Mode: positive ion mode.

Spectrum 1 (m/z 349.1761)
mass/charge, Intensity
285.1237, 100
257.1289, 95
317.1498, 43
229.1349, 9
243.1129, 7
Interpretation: C18H25N2O5+; most likely C18H24N2O5 as [M+H]+. No structure assigned. (p = 0.90). tR 7.1 min.
Peak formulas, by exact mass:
- 229.1349 C14H17N2O+
- 243.1129 C14H15N2O2+
- 257.1289 C15H17N2O2+ (C3H8O3 lost)
- 285.1237 C16H17N2O3+ (C2H8O2 lost)
- 317.1498 C17H21N2O4+ (CH4O lost)

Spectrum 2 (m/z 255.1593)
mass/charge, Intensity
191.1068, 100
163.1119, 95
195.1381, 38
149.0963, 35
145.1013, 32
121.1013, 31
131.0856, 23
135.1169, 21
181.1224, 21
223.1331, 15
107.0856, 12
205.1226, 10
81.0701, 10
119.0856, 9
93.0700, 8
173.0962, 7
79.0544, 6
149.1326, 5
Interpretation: Ion formula C14H23O4+; adduct and structure open. (p = 1.00). tR 7.1 min.
Peak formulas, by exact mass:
- 79.0544 C6H7+
- 81.0701 C6H9+
- 93.0700 C7H9+
- 107.0856 C8H11+
- 119.0856 C9H11+
- 121.1013 C9H13+
- 131.0856 C10H11+
- 135.1169 C10H15+
- 145.1013 C11H13+
- 149.0963 C10H13O+
- 149.1326 C11H17+
- 163.1119 C11H15O+ (C3H8O3 lost)
- 173.0962 C12H13O+ (C2H10O3 lost)
- 181.1224 C11H17O2+ (C3H6O2 lost)
- 191.1068 C12H15O2+ (C2H8O2 lost)
- 195.1381 C12H19O2+ (C2H4O2 lost)
- 205.1226 C13H17O2+ (CH6O2 lost)
- 223.1331 C13H19O3+ (CH4O lost)

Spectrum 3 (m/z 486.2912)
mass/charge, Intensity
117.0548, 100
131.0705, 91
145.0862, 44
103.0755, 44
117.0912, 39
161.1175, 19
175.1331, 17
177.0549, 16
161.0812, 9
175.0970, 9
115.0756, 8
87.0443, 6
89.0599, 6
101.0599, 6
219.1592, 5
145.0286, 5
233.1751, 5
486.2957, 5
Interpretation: C21H44NO11+; most likely C21H40O11 as [M+NH4]+. No structure assigned. (p = 0.96). tR 7.1 min.
Peak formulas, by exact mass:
- 87.0443 C4H7O2+
- 89.0599 C4H9O2+
- 101.0599 C5H9O2+
- 103.0755 C5H11O2+
- 115.0756 C6H11O2+
- 117.0548 C5H9O3+
- 117.0912 C6H13O2+
- 131.0705 C6H11O3+
- 145.0286 C9H5O2+
- 145.0862 C7H13O3+
- 161.0812 C7H13O4+
- 161.1175 C8H17O3+
- 175.0970 C8H15O4+
- 175.1331 C9H19O3+
- 177.0549 C10H9O3+
- 219.1592 C11H23O4+
- 233.1751 C12H25O4+
- 486.2957 precursor
Ranked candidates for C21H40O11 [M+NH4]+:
- CCOC(=O)CCOCCOCCOCCOCCOCCOCCOCCC(=O)OC (0.05)
- COC(=O)COCCOCCOCCOCCOCCOCCOCC(=O)OC(C)(C)C (0.05)
- other (0.90)

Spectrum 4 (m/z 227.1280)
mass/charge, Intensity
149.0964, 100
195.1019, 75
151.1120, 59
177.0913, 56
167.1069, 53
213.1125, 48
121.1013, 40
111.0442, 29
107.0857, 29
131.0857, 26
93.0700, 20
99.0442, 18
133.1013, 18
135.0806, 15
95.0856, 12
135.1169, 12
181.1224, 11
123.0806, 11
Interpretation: C12H19O4+; most likely C12H18O4 as [M+H]+. No structure assigned. (p = 0.98). tR 7.1 min.
Peak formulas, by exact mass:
- 93.0700 C7H9+
- 95.0856 C7H11+
- 99.0442 C5H7O2+
- 107.0857 C8H11+
- 111.0442 C6H7O2+
- 121.1013 C9H13+
- 123.0806 C8H11O+
- 131.0857 C10H11+ (C2H8O4 lost)
- 133.1013 C10H13+ (C2H6O4 lost)
- 135.0806 C9H11O+ (C3H8O3 lost)
- 135.1169 C10H15+ (C2H4O4 lost)
- 149.0964 C10H13O+ (C2H6O3 lost)
- 151.1120 C10H15O+ (C2H4O3 lost)
- 167.1069 C10H15O2+ (C2H4O2 lost)
- 177.0913 C11H13O2+ (CH6O2 lost)
- 181.1224 C11H17O2+ (CH2O2 lost)
- 195.1019 C11H15O3+ (CH4O lost)
- 213.1125 C11H17O4+ (CH2 lost)

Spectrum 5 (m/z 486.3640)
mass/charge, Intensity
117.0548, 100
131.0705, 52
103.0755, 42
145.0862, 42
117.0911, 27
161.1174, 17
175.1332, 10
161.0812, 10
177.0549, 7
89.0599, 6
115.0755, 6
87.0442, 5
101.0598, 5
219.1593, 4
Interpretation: C23H52NO9+; most likely C23H48O9 as [M+NH4]+. No structure assigned. (p = 0.91). tR 7.1 min.
Peak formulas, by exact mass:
- 87.0442 C4H7O2+
- 89.0599 C4H9O2+
- 101.0598 C5H9O2+
- 103.0755 C5H11O2+
- 115.0755 C6H11O2+
- 117.0548 C5H9O3+
- 117.0911 C6H13O2+
- 131.0705 C6H11O3+
- 145.0862 C7H13O3+
- 161.0812 C7H13O4+
- 161.1174 C8H17O3+
- 175.1332 C9H19O3+
- 177.0549 C10H9O3+
- 219.1593 C11H23O4+

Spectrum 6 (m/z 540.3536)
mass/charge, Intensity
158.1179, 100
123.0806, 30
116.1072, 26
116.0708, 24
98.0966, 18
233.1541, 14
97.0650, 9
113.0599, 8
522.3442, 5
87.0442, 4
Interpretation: C29H50NO8+; most likely C29H49NO8 as [M+H]+. No structure assigned. (p = 0.87). tR 7.2 min.
Peak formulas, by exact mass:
- 87.0442 C4H7O2+
- 97.0650 C6H9O+
- 98.0966 C6H12N+
- 113.0599 C6H9O2+
- 116.0708 C5H10NO2+
- 116.1072 C6H14NO+
- 123.0806 C8H11O+
- 158.1179 C8H16NO2+
- 233.1541 C15H21O2+
- 522.3442 C29H48NO7+ (H2O lost)
Ranked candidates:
- Erythralosamine, CCC1OC(=O)C(C)C(O)C(C)C(OC2OC(C)CC(N(C)C)C2O)C2(C)CC(C)C3(OC1(C)C=C3C)O2 as [M+H]+ (0.23)
- CCC1OC(=O)C(C)C(=O)C(C)C(OC2OC(C)CC(N(C)C)C2O)C(C)CC(C)C(=O)C(C)=CC1(C)O as [M+H]+ (0.12)
- CCC(O)C(C)(O)C1OC(=O)C(C)C(O)C(C)C(OC2OC(C)CC(N(C)C)C2O)C2(C)CC(C)=C(O2)C1C as [M+H-H2O]+ (0.07)
- other (0.58)

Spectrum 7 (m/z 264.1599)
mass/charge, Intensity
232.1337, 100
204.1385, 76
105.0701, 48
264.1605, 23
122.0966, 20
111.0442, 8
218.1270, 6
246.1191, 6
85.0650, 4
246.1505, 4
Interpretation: Ion formula C15H22NO3+; adduct and structure open. (p = 1.00). tR 7.2 min.
Peak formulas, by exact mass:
- 85.0650 C5H9O+
- 105.0701 C8H9+
- 111.0442 C6H7O2+
- 122.0966 C8H12N+
- 204.1385 C13H18NO+ (C2H4O2 lost)
- 232.1337 C14H18NO2+ (CH4O lost)
- 264.1605 precursor

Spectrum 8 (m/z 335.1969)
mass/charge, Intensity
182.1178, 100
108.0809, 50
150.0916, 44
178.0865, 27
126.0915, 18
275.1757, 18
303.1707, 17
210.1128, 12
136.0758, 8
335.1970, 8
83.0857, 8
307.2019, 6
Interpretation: Ion formula C18H27N2O4+; adduct and structure open. (p = 0.97). tR 7.2 min.
Peak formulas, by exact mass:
- 83.0857 C6H11+
- 108.0809 C7H10N+
- 126.0915 C7H12NO+
- 136.0758 C8H10NO+
- 150.0916 C9H12NO+
- 178.0865 C10H12NO2+
- 182.1178 C10H16NO2+
- 210.1128 C11H16NO3+
- 275.1757 C16H23N2O2+ (C2H4O2 lost)
- 303.1707 C17H23N2O3+ (CH4O lost)
- 307.2019 C17H27N2O3+ (CO lost)
- 335.1970 precursor

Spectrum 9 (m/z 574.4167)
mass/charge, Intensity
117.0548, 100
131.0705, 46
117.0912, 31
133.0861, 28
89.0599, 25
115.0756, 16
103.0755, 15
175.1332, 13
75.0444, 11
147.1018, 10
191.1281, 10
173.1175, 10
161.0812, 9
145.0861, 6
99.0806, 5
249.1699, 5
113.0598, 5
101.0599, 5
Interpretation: C27H60NO11+; most likely C27H56O11 as [M+NH4]+. No structure assigned. (p = 0.95). tR 7.2 min.
Peak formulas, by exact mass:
- 75.0444 C3H7O2+
- 89.0599 C4H9O2+
- 99.0806 C6H11O+
- 101.0599 C5H9O2+
- 103.0755 C5H11O2+
- 113.0598 C6H9O2+
- 115.0756 C6H11O2+
- 117.0548 C5H9O3+
- 117.0912 C6H13O2+
- 131.0705 C6H11O3+
- 133.0861 C6H13O3+
- 145.0861 C7H13O3+
- 147.1018 C7H15O3+
- 161.0812 C7H13O4+
- 173.1175 C9H17O3+
- 175.1332 C9H19O3+
- 191.1281 C9H19O4+
- 249.1699 C12H25O5+

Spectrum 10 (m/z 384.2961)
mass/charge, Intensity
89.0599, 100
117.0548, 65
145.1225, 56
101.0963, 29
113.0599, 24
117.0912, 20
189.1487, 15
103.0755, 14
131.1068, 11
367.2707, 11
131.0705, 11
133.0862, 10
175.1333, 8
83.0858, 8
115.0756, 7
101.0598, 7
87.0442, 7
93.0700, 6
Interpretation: C18H42NO7+; most likely C18H38O7 as [M+NH4]+. No structure assigned. Class: Organooxygen compounds. (p = 0.95). tR 7.2 min.
Peak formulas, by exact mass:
- 83.0858 C6H11+
- 87.0442 C4H7O2+
- 89.0599 C4H9O2+
- 93.0700 C7H9+
- 101.0598 C5H9O2+
- 101.0963 C6H13O+
- 103.0755 C5H11O2+
- 113.0599 C6H9O2+
- 115.0756 C6H11O2+
- 117.0548 C5H9O3+
- 117.0912 C6H13O2+
- 131.0705 C6H11O3+
- 131.1068 C7H15O2+
- 133.0862 C6H13O3+
- 145.1225 C8H17O2+
- 175.1333 C9H19O3+
- 189.1487 C10H21O3+
- 367.2707 C18H39O7+ (NH3 lost)

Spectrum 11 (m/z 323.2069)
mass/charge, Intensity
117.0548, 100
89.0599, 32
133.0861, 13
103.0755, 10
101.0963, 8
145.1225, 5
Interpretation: C15H31O7+; most likely C15H30O7 as [M+H]+. No structure assigned. (p = 0.98). tR 7.2 min.
Peak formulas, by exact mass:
- 89.0599 C4H9O2+
- 101.0963 C6H13O+
- 103.0755 C5H11O2+
- 117.0548 C5H9O3+
- 133.0861 C6H13O3+
- 145.1225 C8H17O2+
Ranked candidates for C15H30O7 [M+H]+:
- CCCCOCCOCCOCCOCCOCC(=O)OC (0.47)
- CCCCOCCOCCOCCOCCOCCC(=O)O (0.03)
- other (0.50)

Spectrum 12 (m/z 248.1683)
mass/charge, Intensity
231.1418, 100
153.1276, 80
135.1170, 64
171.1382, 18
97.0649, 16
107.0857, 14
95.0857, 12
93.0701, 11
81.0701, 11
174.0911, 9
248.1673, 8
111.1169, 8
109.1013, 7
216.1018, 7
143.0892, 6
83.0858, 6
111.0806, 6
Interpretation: Ion formula probably C12H26NO2S+. (p = 0.80). tR 7.2 min.
Peak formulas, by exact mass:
- 81.0701 C6H9+
- 83.0858 C6H11+
- 93.0701 C7H9+
- 95.0857 C7H11+
- 97.0649 C6H9O+
- 107.0857 C8H11+
- 109.1013 C8H13+
- 111.0806 C7H11O+
- 111.1169 C8H15+
- 135.1170 C10H15+
- 143.0892 C8H15S+
- 153.1276 C10H17O+ (C2H9NOS lost)
- 171.1382 C10H19O2+ (C2H7NS lost)
- 231.1418 C12H23O2S+ (NH3 lost)
- 248.1673 precursor

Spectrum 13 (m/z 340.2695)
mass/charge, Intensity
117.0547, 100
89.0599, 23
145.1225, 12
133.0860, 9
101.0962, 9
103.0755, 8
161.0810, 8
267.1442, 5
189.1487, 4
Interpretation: C16H38NO6+; most likely C16H34O6 as [M+NH4]+. No structure assigned. (p = 0.95). tR 7.2 min.
Peak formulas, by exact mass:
- 89.0599 C4H9O2+
- 101.0962 C6H13O+
- 103.0755 C5H11O2+
- 117.0547 C5H9O3+
- 133.0860 C6H13O3+
- 145.1225 C8H17O2+
- 161.0810 C7H13O4+

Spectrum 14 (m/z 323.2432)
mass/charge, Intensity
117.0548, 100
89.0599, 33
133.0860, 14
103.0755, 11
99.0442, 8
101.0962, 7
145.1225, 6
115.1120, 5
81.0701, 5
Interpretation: C16H35O6+; most likely C16H34O6 as [M+H]+. No structure assigned. (p = 0.96). tR 7.2 min.
Peak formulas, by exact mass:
- 81.0701 C6H9+
- 89.0599 C4H9O2+
- 99.0442 C5H7O2+
- 101.0962 C6H13O+
- 103.0755 C5H11O2+
- 115.1120 C7H15O+
- 117.0548 C5H9O3+
- 133.0860 C6H13O3+
- 145.1225 C8H17O2+
Ranked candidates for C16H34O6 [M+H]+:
- CCCCCOCCOCCOCCOCCOCCOC (0.18)
- other (0.82)

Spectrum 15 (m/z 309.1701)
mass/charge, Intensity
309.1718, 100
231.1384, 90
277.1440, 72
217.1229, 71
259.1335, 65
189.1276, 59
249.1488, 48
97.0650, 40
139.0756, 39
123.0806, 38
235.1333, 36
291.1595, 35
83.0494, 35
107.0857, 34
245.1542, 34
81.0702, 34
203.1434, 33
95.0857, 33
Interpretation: Ion formula C17H25O5+; adduct and structure open. (p = 1.00). tR 7.3 min.
Peak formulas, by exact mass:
- 81.0702 C6H9+
- 83.0494 C5H7O+
- 95.0857 C7H11+
- 97.0650 C6H9O+
- 107.0857 C8H11+
- 123.0806 C8H11O+
- 139.0756 C8H11O2+
- 189.1276 C13H17O+
- 203.1434 C14H19O+
- 217.1229 C14H17O2+ (C3H8O3 lost)
- 231.1384 C15H19O2+ (C2H6O3 lost)
- 235.1333 C14H19O3+ (C3H6O2 lost)
- 245.1542 C16H21O2+ (CH2O2 + H2O lost)
- 249.1488 C15H21O3+ (C2H4O2 lost)
- 259.1335 C16H19O3+ (CH6O2 lost)
- 277.1440 C16H21O4+ (CH4O lost)
- 291.1595 C17H23O4+ (H2O lost)
- 309.1718 precursor

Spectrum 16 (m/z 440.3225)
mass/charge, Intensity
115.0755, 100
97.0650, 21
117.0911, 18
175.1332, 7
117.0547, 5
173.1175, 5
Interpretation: C21H46NO8+; most likely C21H42O8 as [M+NH4]+. No structure assigned. Class: Organooxygen compounds. (p = 0.99). tR 7.3 min.
Peak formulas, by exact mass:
- 97.0650 C6H9O+
- 115.0755 C6H11O2+
- 117.0547 C5H9O3+
- 117.0911 C6H13O2+
- 173.1175 C9H17O3+
- 175.1332 C9H19O3+
Ranked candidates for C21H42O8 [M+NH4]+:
- CC(O)COC(C)COC(C)COC(C)COC(C)COC(C)COCC1CO1 (in silico) (0.13)
- other (0.87)

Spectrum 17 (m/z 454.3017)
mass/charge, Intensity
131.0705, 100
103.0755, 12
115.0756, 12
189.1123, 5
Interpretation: Ion formula probably C21H44NO9+. (p = 0.66). tR 7.3 min.
Peak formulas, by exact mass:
- 103.0755 C5H11O2+
- 115.0756 C6H11O2+
- 131.0705 C6H11O3+
- 189.1123 C9H17O4+

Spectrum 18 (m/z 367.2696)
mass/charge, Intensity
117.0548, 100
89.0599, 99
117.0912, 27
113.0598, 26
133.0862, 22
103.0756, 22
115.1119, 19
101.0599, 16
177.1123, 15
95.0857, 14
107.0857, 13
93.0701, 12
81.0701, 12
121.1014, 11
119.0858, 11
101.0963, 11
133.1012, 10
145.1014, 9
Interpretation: C18H39O7+; most likely C18H38O7 as [M+H]+. No structure assigned. Class: Organooxygen compounds. (p = 0.96). tR 7.3 min.
Peak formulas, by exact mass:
- 81.0701 C6H9+
- 89.0599 C4H9O2+
- 93.0701 C7H9+
- 95.0857 C7H11+
- 101.0599 C5H9O2+
- 101.0963 C6H13O+
- 103.0756 C5H11O2+
- 107.0857 C8H11+
- 113.0598 C6H9O2+
- 115.1119 C7H15O+
- 117.0548 C5H9O3+
- 117.0912 C6H13O2+
- 119.0858 C9H11+
- 121.1014 C9H13+
- 133.0862 C6H13O3+
- 133.1012 C10H13+
- 145.1014 C11H13+
- 177.1123 C8H17O4+

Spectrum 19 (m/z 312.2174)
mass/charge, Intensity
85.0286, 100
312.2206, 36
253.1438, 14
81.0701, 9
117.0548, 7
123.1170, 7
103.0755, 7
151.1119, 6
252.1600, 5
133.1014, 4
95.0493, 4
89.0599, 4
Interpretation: Lipid: CAR 10:2 (C17H29NO4, [M+H]+). tR 7.4 min.
Peak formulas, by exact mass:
- 81.0701 C6H9+
- 85.0286 C4H5O2+
- 95.0493 C6H7O+
- 103.0755 C5H11O2+
- 117.0548 C5H9O3+
- 123.1170 C9H15+
- 133.1014 C10H13+
- 151.1119 C10H15O+
- 252.1600 C14H22NO3+ (C3H8O lost)
- 253.1438 C14H21O4+ (C3H9N lost)
- 312.2206 precursor

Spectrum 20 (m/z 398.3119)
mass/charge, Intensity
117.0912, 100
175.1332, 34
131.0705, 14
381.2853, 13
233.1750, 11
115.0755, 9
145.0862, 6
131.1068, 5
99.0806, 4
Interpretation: C19H44NO7+; most likely C19H40O7 as [M+NH4]+. No structure assigned. (p = 0.95). tR 7.4 min.
Peak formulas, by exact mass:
- 99.0806 C6H11O+
- 115.0755 C6H11O2+
- 117.0912 C6H13O2+
- 131.0705 C6H11O3+
- 131.1068 C7H15O2+
- 145.0862 C7H13O3+
- 175.1332 C9H19O3+
- 381.2853 C19H41O7+ (NH3 lost)
Ranked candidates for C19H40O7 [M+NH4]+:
- COCC(C)OCC(C)OCC(C)OCC(C)OCC(C)OCC(C)O (0.07)
- COCCCOCCCOCCCOCCCOCCCOCCCO (0.07)
- COC(C)COC(C)COC(C)COC(C)COC(C)COC(C)CO (0.04)
- other (0.82)

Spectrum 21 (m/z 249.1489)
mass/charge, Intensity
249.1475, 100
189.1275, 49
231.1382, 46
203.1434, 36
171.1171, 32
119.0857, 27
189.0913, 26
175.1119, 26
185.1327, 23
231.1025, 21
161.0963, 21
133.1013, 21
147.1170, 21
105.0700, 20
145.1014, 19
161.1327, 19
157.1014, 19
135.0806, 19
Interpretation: Ion formula C15H21O3+; adduct and structure open. (p = 1.00). tR 7.4 min.
Peak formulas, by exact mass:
- 105.0700 C8H9+
- 119.0857 C9H11+
- 133.1013 C10H13+
- 135.0806 C9H11O+
- 145.1014 C11H13+
- 147.1170 C11H15+
- 157.1014 C12H13+ (C3H8O3 lost)
- 161.0963 C11H13O+ (C4H8O2 lost)
- 161.1327 C12H17+ (C3H4O3 lost)
- 171.1171 C13H15+ (C2H6O3 lost)
- 175.1119 C12H15O+ (C3H6O2 lost)
- 185.1327 C14H17+ (CH2O2 + H2O lost)
- 189.0913 C12H13O2+ (C3H8O lost)
- 189.1275 C13H17O+ (C2H4O2 lost)
- 203.1434 C14H19O+ (CH2O2 lost)
- 231.1382 C15H19O2+ (H2O lost)
- 249.1475 precursor

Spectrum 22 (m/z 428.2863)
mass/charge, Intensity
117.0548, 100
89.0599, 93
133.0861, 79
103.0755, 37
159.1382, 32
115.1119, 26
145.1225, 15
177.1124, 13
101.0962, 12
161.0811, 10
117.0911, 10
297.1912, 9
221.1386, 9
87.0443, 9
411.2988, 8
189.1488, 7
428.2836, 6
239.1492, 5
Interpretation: Ion formula C19H42NO9+; adduct and structure open. Another ion of the same compound would help confirm this. (p = 0.96). tR 7.4 min.
Peak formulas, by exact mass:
- 87.0443 C4H7O2+
- 89.0599 C4H9O2+
- 101.0962 C6H13O+
- 103.0755 C5H11O2+
- 115.1119 C7H15O+
- 117.0548 C5H9O3+
- 117.0911 C6H13O2+
- 133.0861 C6H13O3+
- 145.1225 C8H17O2+
- 159.1382 C9H19O2+
- 161.0811 C7H13O4+
- 177.1124 C8H17O4+
- 189.1488 C10H21O3+
- 221.1386 C10H21O5+
- 239.1492 C10H23O6+
- 297.1912 C13H29O7+
- 428.2836 precursor

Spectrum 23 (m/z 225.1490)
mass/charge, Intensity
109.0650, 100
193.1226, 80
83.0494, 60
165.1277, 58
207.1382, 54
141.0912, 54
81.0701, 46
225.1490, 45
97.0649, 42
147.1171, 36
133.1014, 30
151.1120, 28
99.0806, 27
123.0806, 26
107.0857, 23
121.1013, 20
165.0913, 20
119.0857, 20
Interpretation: C13H21O3+; most likely C13H20O3 as [M+H]+. No structure assigned. (p = 0.96). tR 7.4 min.
Peak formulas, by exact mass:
- 81.0701 C6H9+
- 83.0494 C5H7O+
- 97.0649 C6H9O+
- 99.0806 C6H11O+
- 107.0857 C8H11+
- 109.0650 C7H9O+
- 119.0857 C9H11+
- 121.1013 C9H13+
- 123.0806 C8H11O+
- 133.1014 C10H13+ (C3H8O3 lost)
- 141.0912 C8H13O2+ (C5H8O lost)
- 147.1171 C11H15+ (C2H6O3 lost)
- 151.1120 C10H15O+ (C3H6O2 lost)
- 165.0913 C10H13O2+ (C3H8O lost)
- 165.1277 C11H17O+ (C2H4O2 lost)
- 193.1226 C12H17O2+ (CH4O lost)
- 207.1382 C13H19O2+ (H2O lost)
- 225.1490 precursor

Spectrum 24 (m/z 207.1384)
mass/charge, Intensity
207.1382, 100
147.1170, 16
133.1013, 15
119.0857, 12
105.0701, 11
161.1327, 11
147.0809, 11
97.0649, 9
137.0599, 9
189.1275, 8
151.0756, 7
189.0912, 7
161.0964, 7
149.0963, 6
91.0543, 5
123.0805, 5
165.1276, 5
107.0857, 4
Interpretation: Ion formula C13H19O2+; adduct and structure open. (p = 1.00). tR 7.4 min.
Peak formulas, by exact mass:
- 91.0543 C7H7+
- 97.0649 C6H9O+
- 105.0701 C8H9+
- 107.0857 C8H11+
- 119.0857 C9H11+ (C4H8O2 lost)
- 123.0805 C8H11O+ (C5H8O lost)
- 133.1013 C10H13+ (C3H6O2 lost)
- 137.0599 C8H9O2+ (C5H10 lost)
- 147.0809 C10H11O+ (C3H8O lost)
- 147.1170 C11H15+ (C2H4O2 lost)
- 149.0963 C10H13O+ (C3H6O lost)
- 151.0756 C9H11O2+ (C4H8 lost)
- 161.0964 C11H13O+ (C2H6O lost)
- 161.1327 C12H17+ (CH2O2 lost)
- 165.1276 C11H17O+ (C2H2O lost)
- 189.1275 C13H17O+ (H2O lost)
- 207.1382 precursor

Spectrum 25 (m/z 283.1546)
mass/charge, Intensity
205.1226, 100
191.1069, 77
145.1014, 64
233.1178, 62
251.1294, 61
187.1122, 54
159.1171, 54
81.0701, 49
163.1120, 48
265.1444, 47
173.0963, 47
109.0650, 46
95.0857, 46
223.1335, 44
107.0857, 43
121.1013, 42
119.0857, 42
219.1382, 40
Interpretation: C15H23O5+; most likely C15H22O5 as [M+H]+. No structure assigned. (p = 0.78). tR 7.5 min.
Peak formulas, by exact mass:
- 81.0701 C6H9+
- 95.0857 C7H11+
- 107.0857 C8H11+
- 109.0650 C7H9O+
- 119.0857 C9H11+
- 121.1013 C9H13+
- 145.1014 C11H13+
- 159.1171 C12H15+
- 163.1120 C11H15O+
- 173.0963 C12H13O+
- 187.1122 C13H15O+ (C2H8O4 lost)
- 191.1069 C12H15O2+ (C3H8O3 lost)
- 205.1226 C13H17O2+ (C2H6O3 lost)
- 219.1382 C14H19O2+ (CH2O2 + H2O lost)
- 223.1335 C13H19O3+ (C2H4O2 lost)
- 233.1178 C14H17O3+ (CH6O2 lost)
- 265.1444 C15H21O4+ (H2O lost)
Ranked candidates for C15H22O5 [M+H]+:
- artemisinin, CC1CCC2C(C)C(=O)OC3OC4(C)CCC1C32OO4 (0.17)
- CC1CCC2CC(=O)OC3(C)OC4(C)CCC1C23OO4 (0.09)
- CC1CCC2C(C)C(=O)OC3OC4CC1C32OC4(C)O (0.04)
- other (0.70)

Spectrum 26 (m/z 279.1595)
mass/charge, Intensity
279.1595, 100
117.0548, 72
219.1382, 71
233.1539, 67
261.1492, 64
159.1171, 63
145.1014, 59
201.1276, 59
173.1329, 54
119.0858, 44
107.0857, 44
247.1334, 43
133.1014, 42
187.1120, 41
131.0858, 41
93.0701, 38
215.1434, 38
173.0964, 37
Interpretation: C16H23O4+; most likely C16H22O4 as [M+H]+. No structure assigned. (p = 0.89). tR 7.5 min.
Peak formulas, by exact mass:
- 93.0701 C7H9+
- 107.0857 C8H11+
- 117.0548 C5H9O3+
- 119.0858 C9H11+
- 131.0858 C10H11+
- 133.1014 C10H13+
- 145.1014 C11H13+
- 159.1171 C12H15+
- 173.0964 C12H13O+
- 173.1329 C13H17+
- 187.1120 C13H15O+ (C3H8O3 lost)
- 201.1276 C14H17O+ (C2H6O3 lost)
- 215.1434 C15H19O+ (CH2O2 + H2O lost)
- 219.1382 C14H19O2+ (C2H4O2 lost)
- 233.1539 C15H21O2+ (CH2O2 lost)
- 247.1334 C15H19O3+ (CH4O lost)
- 261.1492 C16H21O3+ (H2O lost)
- 279.1595 precursor

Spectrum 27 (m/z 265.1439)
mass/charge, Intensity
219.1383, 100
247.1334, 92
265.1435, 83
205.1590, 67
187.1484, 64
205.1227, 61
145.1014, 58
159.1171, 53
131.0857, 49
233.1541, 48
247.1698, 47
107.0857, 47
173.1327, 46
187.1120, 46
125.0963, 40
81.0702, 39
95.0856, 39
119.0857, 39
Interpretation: Ion formula C15H21O4+; adduct and structure open. (p = 1.00) May be an in-source fragment of scan 25. tR 7.5 min.
Peak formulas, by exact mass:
- 81.0702 C6H9+
- 95.0856 C7H11+
- 107.0857 C8H11+
- 119.0857 C9H11+
- 125.0963 C8H13O+
- 131.0857 C10H11+
- 145.1014 C11H13+
- 159.1171 C12H15+
- 173.1327 C13H17+ (C2H4O4 lost)
- 187.1120 C13H15O+ (C2H6O3 lost)
- 187.1484 C14H19+ (CH2O4 lost)
- 205.1227 C13H17O2+ (C2H4O2 lost)
- 219.1383 C14H19O2+ (CH2O2 lost)
- 247.1334 C15H19O3+ (H2O lost)
- 265.1435 precursor

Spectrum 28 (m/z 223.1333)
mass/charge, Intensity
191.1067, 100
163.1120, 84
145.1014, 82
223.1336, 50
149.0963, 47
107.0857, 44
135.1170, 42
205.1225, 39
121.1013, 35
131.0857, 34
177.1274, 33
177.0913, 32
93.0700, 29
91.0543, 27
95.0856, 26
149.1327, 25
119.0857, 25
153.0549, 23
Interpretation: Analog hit: Methyl jasmonate | CCC=CCC1C(=O)CCC1CC(=O)OC | [M+H]+ | delta -2.0157 | -H2. (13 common, 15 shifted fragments) So [M+H]+ of C13H18O3. Treat the relationship as a lead only. May be an in-source fragment of scan 25. tR 7.5 min.
Peak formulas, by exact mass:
- 91.0543 C7H7+
- 93.0700 C7H9+
- 95.0856 C7H11+
- 107.0857 C8H11+
- 119.0857 C9H11+
- 121.1013 C9H13+
- 131.0857 C10H11+ (C3H8O3 lost)
- 145.1014 C11H13+ (C2H6O3 lost)
- 149.0963 C10H13O+ (C3H6O2 lost)
- 149.1327 C11H17+ (C2H2O3 lost)
- 163.1120 C11H15O+ (C2H4O2 lost)
- 191.1067 C12H15O2+ (CH4O lost)
- 205.1225 C13H17O2+ (H2O lost)
- 223.1336 precursor

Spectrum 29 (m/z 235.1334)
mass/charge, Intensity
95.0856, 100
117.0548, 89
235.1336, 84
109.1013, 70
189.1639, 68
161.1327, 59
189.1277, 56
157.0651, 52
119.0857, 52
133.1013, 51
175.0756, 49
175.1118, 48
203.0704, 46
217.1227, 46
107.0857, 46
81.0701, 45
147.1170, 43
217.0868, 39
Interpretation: Ion formula C14H19O3+; adduct and structure open. (p = 1.00). tR 7.5 min.
Peak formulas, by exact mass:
- 81.0701 C6H9+
- 95.0856 C7H11+
- 107.0857 C8H11+
- 109.1013 C8H13+
- 117.0548 C5H9O3+
- 119.0857 C9H11+
- 133.1013 C10H13+
- 147.1170 C11H15+ (C3H4O3 lost)
- 157.0651 C11H9O+ (C3H10O2 lost)
- 161.1327 C12H17+ (C2H2O3 lost)
- 175.0756 C11H11O2+ (C3H8O lost)
- 175.1118 C12H15O+ (C2H4O2 lost)
- 189.1277 C13H17O+ (CH2O2 lost)
- 217.1227 C14H17O2+ (H2O lost)
- 235.1336 precursor

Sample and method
Source given for the study: environmental samples
Acquired on: Q Exactive
Material: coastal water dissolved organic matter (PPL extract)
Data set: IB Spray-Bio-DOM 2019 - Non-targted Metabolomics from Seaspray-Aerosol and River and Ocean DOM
